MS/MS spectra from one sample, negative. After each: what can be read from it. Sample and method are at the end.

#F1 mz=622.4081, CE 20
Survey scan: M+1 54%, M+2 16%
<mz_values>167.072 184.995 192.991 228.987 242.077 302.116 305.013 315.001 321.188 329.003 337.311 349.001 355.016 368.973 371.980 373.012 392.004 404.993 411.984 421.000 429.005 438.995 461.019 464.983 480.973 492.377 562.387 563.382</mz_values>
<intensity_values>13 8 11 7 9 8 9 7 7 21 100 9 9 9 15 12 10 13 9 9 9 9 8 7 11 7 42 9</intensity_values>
<annotation>"" "" "C5H6O6P-" "" "" "C13H21NO5P-" "" "" "" "" "C22H41O2-" "" "" "" "" "" "" "" "" "" "" "" "" "" "" "" "C29H57NO7P-" ""</annotation>
Which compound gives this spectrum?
Lipid: LPC 22:1 (C30H60NO7P, [M+HCOO]-). Elutes at 7.6 min.

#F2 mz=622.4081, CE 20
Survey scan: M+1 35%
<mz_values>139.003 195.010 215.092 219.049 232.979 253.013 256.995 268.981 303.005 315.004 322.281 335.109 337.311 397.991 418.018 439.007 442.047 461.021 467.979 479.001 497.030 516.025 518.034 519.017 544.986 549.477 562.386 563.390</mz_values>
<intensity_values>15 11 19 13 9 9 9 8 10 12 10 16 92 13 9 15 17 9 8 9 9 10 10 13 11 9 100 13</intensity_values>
<annotation>"" "" "C10H15O5-" "" "" "" "" "" "" "" "" "" "C22H41O2-" "" "" "" "" "" "" "" "" "" "" "" "" "" "C29H57NO7P-" ""</annotation>
What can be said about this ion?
LPC 22:1, C30H60NO7P, [M+HCOO]-; lysophosphatidylcholine by its class-specific fragments. Double-bond position and branching are not determined. Elutes at 8.0 min.

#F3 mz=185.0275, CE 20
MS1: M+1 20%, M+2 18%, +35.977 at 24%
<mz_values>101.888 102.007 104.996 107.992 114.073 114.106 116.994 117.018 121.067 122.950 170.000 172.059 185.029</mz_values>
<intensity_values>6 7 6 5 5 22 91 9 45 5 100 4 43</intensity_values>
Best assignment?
Not annotated. Elutes at 8.0 min.

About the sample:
MS platform: Agilent 6560 Ion Mobility
Run type: pooled QC
Method: negative mode, DDA, reversed phase lipidomics
Run details: material: Kidney; chromatography: Reversed phase; Thermo Hypersil GOLD aQ (100 x 2.1mm,1.9um)
Dataset: Hypertonic stress promotes intracellular lipid accumulation via glutamine anaplerosis
Repository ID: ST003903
